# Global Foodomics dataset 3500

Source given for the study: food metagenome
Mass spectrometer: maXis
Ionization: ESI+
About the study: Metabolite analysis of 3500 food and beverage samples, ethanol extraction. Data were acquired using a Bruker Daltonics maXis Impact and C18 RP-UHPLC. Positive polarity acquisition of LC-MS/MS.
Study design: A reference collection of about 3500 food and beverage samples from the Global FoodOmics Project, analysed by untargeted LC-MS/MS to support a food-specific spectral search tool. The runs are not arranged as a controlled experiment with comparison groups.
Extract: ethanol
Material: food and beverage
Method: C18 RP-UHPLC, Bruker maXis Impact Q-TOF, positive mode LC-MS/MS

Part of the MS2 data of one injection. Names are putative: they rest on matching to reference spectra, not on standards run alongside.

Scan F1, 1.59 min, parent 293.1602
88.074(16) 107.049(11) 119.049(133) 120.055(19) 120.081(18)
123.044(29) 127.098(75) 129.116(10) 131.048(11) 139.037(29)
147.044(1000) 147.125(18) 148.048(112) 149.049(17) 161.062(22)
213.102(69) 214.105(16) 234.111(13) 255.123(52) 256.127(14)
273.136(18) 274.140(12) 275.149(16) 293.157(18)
Likely formula C14H20N4O3 ([M+H]+, ion C14H21N4O3+). Likely class: Cinnamic acids and derivatives.
Chance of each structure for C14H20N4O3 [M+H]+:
27% N=C(N)NCC(O)CCNC(=O)C=Cc1ccc(O)cc1
4% NC(N)=NCCC(O)CNC(=O)C=Cc1ccc(O)cc1
69% other
Assigned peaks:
119.049 = C8H7O+
127.098 = C5H11N4+
147.044 = C9H7O2+
213.102 = C13H13N2O+
293.157 = C14H21N4O3+ (precursor)

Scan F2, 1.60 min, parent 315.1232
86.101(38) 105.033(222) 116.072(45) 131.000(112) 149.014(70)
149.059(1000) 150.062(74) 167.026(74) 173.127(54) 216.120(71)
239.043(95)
[M+H]+ of C18H18O5: Diethylene glycol dibenzoate, O=C(OCCOCCOC(=O)c1ccccc1)c1ccccc1, or an isomer much like it.
Chance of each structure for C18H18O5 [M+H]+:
41% Diethylene glycol dibenzoate, O=C(OCCOCCOC(=O)c1ccccc1)c1ccccc1
59% other
Assigned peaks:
105.033 = C7H5O+
149.059 = C9H9O2+

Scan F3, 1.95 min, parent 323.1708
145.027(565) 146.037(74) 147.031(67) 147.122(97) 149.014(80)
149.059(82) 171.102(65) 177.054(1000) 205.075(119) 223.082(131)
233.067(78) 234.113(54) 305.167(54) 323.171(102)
Likely formula C15H22N4O4 ([M+H]+, ion C15H23N4O4+).
Chance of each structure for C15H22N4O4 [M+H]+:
11% COc1cc(C=CC(=O)NCCC(O)CNC(=N)N)ccc1O (in silico)
3% COc1cc(C=CC(=O)NCC(O)CCNC(=N)N)ccc1O (in silico)
86% other
Assigned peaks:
145.027 = C9H5O2+
149.059 = C9H9O2+
171.102 = C9H15O3+
177.054 = C10H9O3+
205.075 = C14H9N2+
223.082 = C9H11N4O3+
323.171 = C15H23N4O4+ (precursor)

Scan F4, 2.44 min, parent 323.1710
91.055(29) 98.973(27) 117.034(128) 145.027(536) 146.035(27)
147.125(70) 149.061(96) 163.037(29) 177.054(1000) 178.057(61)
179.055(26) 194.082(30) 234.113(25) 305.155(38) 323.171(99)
Likely formula C15H22N4O4 ([M+H]+, ion C15H23N4O4+).
Chance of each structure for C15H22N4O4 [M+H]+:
11% COc1cc(C=CC(=O)NCCC(O)CNC(=N)N)ccc1O (in silico)
3% COc1cc(C=CC(=O)NCC(O)CCNC(=N)N)ccc1O (in silico)
86% other
Assigned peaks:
145.027 = C9H5O2+
177.054 = C10H9O3+
323.171 = C15H23N4O4+ (precursor)

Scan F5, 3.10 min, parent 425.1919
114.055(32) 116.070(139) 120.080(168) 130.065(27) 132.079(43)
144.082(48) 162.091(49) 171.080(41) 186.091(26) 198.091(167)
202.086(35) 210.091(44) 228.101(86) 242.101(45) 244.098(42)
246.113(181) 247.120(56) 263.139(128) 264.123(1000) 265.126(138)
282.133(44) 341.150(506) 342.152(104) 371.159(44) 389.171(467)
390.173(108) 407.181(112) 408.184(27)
Likely formula C20H28N2O8 ([M+H]+, ion C20H29N2O8+).
Chance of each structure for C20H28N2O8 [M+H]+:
19% O=C(CNC(Cc1ccccc1)C(=O)N1CCCC1C(=O)O)C(O)C(O)C(O)CO (in silico)
4% O=C(O)C1CCCN1C(=O)C(Cc1ccccc1)NCC1(O)OC(CO)C(O)C1O (in silico)
77% other
Assigned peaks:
116.070 = C5H10NO2+
120.080 = C8H10N+
162.091 = C10H12NO+
171.080 = C12H11O+
198.091 = C13H12NO+
210.091 = C14H12NO+
228.101 = C14H14NO2+
242.101 = C11H16NO5+
246.113 = C14H16NO3+
263.139 = C14H19N2O3+
264.123 = C14H18NO4+
282.133 = C14H20NO5+
341.150 = C19H21N2O4+
371.159 = C20H23N2O5+
389.171 = C20H25N2O6+
407.181 = C20H27N2O7+

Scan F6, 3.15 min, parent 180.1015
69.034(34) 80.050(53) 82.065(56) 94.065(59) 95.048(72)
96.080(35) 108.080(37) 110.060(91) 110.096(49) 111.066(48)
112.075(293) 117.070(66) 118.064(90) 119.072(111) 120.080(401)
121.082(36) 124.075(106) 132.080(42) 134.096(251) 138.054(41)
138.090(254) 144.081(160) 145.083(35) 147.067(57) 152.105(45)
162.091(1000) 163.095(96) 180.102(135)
Likely formula C10H13NO2 ([M+H]+, ion C10H14NO2+).
Assigned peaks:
80.050 = C5H6N+
82.065 = C5H8N+
94.065 = C6H8N+
95.048 = C6H7O+
110.060 = C6H8NO+
110.096 = C7H12N+
112.075 = C6H10NO+
117.070 = C9H9+
118.064 = C8H8N+
119.072 = C8H9N+•
120.080 = C8H10N+
124.075 = C7H10NO+
132.080 = C9H10N+
134.096 = C9H12N+
138.054 = C7H8NO2+
138.090 = C8H12NO+
144.081 = C10H10N+
162.091 = C10H12NO+
180.102 = C10H14NO2+ (precursor)

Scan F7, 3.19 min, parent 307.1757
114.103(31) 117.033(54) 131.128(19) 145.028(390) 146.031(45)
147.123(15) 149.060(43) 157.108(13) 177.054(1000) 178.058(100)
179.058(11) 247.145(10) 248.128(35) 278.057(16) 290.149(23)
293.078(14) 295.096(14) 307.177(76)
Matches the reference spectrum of Feruloyl agmatine. Formula C15H22N4O3, ion [M+H]+, structure COc1cc(C=CC(=O)NCCCCN=C(N)N)ccc1O.
Assigned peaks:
114.103 = C5H12N3+ from *CCCCN=C(N)N
117.033 = C8H5O+
131.128 = C5H15N4+ from *NCCCCN=C(N)N
145.028 = C9H5O2+
149.060 = C9H9O2+ from *C=Cc1ccc(O)c(OC)c1
177.054 = C10H9O3+ feruloyl acylium
248.128 = C14H18NO3+ from *CCCCNC(=O)C=Cc1ccc(O)c(OC)c1
290.149 = C15H20N3O3+
307.177 = C15H23N4O3+ (precursor)

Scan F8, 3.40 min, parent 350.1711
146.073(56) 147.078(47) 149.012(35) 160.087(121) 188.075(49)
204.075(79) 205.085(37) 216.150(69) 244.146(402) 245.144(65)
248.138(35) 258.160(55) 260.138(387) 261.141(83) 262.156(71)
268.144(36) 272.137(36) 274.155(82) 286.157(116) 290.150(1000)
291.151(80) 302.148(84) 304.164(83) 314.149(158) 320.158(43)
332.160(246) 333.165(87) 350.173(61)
Likely formula C17H23N3O5 ([M+H]+, ion C17H24N3O5+).
Assigned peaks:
160.087 = C9H10N3+
244.146 = C16H20O2+•
258.160 = C15H20N3O+
260.138 = C14H18N3O2+
274.155 = C15H20N3O2+
290.150 = C15H20N3O3+
302.148 = C16H20N3O3+
304.164 = C16H22N3O3+
314.149 = C17H20N3O3+
332.160 = C17H22N3O4+
350.173 = C17H24N3O5+ (precursor)

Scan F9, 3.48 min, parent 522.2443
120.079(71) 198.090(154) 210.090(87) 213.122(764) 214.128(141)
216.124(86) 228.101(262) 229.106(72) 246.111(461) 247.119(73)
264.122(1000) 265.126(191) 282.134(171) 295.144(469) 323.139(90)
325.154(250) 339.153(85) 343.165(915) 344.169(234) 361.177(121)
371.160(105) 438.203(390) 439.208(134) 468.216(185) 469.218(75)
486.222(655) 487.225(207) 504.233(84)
Likely formula C25H35N3O9 ([M+H]+, ion C25H36N3O9+).
Chance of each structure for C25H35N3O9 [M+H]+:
14% O=C(CNC(Cc1ccccc1)C(=O)N1CCCC1C(=O)N1CCCC1C(=O)O)C(O)C(O)C(O)CO (in silico)
4% O=C(O)C1CCCN1C(=O)C1CCCN1C(=O)C(Cc1ccccc1)NCC1(O)OC(CO)C(O)C1O (in silico)
82% other
Assigned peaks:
198.090 = C13H12NO+
210.090 = C14H12NO+
213.122 = C10H17N2O3+
228.101 = C14H14NO2+
246.111 = C14H16NO3+
264.122 = C14H18NO4+
282.134 = C14H20NO5+
295.144 = C18H19N2O2+
325.154 = C19H21N2O3+
339.153 = C16H23N2O6+
343.165 = C19H23N2O4+
361.177 = C22H23N3O2+•
371.160 = C20H23N2O5+
438.203 = C24H28N3O5+
486.222 = C25H32N3O7+
504.233 = C25H34N3O8+

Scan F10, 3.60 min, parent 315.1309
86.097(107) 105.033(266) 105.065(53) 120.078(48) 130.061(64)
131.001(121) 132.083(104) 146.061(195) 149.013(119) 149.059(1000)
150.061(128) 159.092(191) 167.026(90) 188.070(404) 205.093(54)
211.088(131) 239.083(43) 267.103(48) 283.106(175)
No confident match or formula.

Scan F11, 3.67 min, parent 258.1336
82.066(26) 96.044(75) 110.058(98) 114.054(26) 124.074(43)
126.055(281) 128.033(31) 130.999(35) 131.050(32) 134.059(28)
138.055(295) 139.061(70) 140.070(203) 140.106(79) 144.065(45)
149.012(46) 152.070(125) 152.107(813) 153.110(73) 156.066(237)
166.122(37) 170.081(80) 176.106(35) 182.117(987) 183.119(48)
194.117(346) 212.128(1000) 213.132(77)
Likely formula C12H19NO5 ([M+H]+, ion C12H20NO5+).
Assigned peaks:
96.044 = C5H6NO+
126.055 = C6H8NO2+
138.055 = C7H8NO2+
140.070 = C7H10NO2+
140.106 = C8H14NO+
144.065 = C6H10NO3+
152.070 = C8H10NO2+
152.107 = C9H14NO+
156.066 = C7H10NO3+
170.081 = C8H12NO3+
182.117 = C10H16NO2+
194.117 = C11H16NO2+
212.128 = C11H18NO3+

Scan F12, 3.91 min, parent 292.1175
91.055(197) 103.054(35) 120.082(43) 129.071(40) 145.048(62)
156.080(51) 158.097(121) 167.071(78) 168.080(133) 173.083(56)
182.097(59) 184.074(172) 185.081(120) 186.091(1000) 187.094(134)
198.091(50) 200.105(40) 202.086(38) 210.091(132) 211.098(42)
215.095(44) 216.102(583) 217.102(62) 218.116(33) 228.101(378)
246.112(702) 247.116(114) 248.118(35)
Likely formula C15H17NO5 ([M+H]+, ion C15H18NO5+).
Assigned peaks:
91.055 = C7H7+
145.048 = C6H9O4+
156.080 = C11H10N+
158.097 = C11H12N+
167.071 = C9H11O3+
168.080 = C12H10N+
184.074 = C12H10NO+
185.081 = C9H13O4+
186.091 = C12H12NO+
198.091 = C13H12NO+
210.091 = C14H12NO+
216.102 = C13H14NO2+
228.101 = C14H14NO2+
246.112 = C14H16NO3+
